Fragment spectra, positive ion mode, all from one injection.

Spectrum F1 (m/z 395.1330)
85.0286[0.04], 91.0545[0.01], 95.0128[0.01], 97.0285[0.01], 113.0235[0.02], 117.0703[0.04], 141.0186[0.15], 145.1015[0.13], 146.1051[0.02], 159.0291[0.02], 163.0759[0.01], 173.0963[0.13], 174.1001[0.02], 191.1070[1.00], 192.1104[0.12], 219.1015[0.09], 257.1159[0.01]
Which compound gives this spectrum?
The ion is C19H23O9+. Observed at 3.1 min.
Structure candidates for C19H24O10 [M+H-H2O]+, most likely first: CC(Cc1ccc(C(C)C(=O)OC2OC(C(=O)O)C(O)C(O)C2O)cc1)C(=O)O: 30%; none of these: 70%
Peak assignments: m/z 117.0703 C9H9+; m/z 141.0186 C6H5O4+; m/z 145.1015 C11H13+; m/z 173.0963 C12H13O+; m/z 191.1070 C12H15O2+; m/z 219.1015 C13H15O3+

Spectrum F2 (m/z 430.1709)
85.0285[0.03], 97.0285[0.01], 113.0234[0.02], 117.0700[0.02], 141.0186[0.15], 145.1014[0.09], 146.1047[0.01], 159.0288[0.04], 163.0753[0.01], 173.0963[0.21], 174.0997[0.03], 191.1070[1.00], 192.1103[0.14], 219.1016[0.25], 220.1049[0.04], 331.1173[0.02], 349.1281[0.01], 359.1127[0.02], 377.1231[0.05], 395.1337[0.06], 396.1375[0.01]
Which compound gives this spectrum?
Ion C19H28NO10+, likely [M+NH4]+ of C19H24O10; structure open. Observed at 3.1 min.
Structure candidates for C19H24O10 [M+NH4]+, most likely first: CC(Cc1ccc(C(C)C(=O)OC2OC(C(=O)O)C(O)C(O)C2O)cc1)C(=O)O: 14%; CC(Cc1ccc(C(C)C(=O)O)cc1)C(=O)OC1OC(C(=O)O)C(O)C(O)C1O (in silico): 4%; none of these: 82%
Peak assignments: m/z 141.0186 C6H5O4+; m/z 145.1014 C11H13+; m/z 159.0288 C6H7O5+; m/z 173.0963 C12H13O+; m/z 191.1070 C12H15O2+; m/z 219.1016 C13H15O3+; m/z 377.1231 C19H21O8+ loss of 2 H2O + NH3; m/z 395.1337 C19H23O9+ loss of H2O + NH3

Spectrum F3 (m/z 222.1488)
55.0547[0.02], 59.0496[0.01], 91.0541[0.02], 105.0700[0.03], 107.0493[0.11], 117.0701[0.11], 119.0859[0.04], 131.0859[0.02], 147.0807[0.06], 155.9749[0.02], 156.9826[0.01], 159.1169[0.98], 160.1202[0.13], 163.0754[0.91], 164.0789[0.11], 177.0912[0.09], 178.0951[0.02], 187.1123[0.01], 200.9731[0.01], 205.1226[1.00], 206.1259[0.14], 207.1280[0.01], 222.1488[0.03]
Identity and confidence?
The ion is C13H20NO2+. Likely class: Phenylpropanoic acids. Observed at 3.3 min.
Peak assignments: m/z 107.0493 C7H7O+; m/z 117.0701 C9H9+; m/z 147.0807 C10H11O+ loss of C3H9NO; m/z 159.1169 C12H15+ loss of CH5NO2; m/z 163.0754 C10H11O2+ loss of C3H9N; m/z 177.0912 C11H13O2+ loss of C2H7N; m/z 205.1226 C13H17O2+ loss of NH3; m/z 222.1488 C13H20NO2+ precursor

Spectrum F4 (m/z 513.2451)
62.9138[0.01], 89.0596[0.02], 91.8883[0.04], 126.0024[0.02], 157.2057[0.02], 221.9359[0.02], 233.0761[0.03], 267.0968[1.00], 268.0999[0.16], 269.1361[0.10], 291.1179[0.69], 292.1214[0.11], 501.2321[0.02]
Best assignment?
No confident match or formula. Observed at 3.4 min.

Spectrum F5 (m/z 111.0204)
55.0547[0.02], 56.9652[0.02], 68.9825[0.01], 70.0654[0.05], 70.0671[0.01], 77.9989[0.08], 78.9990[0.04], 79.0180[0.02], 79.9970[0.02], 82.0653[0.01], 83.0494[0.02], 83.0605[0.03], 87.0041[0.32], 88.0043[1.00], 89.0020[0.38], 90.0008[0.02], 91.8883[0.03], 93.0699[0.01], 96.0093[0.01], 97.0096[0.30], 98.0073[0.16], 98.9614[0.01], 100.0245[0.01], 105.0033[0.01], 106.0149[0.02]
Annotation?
No confident match or formula. Observed at 3.4 min.

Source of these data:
Species: Homo sapiens
MS platform: Q Exactive
Study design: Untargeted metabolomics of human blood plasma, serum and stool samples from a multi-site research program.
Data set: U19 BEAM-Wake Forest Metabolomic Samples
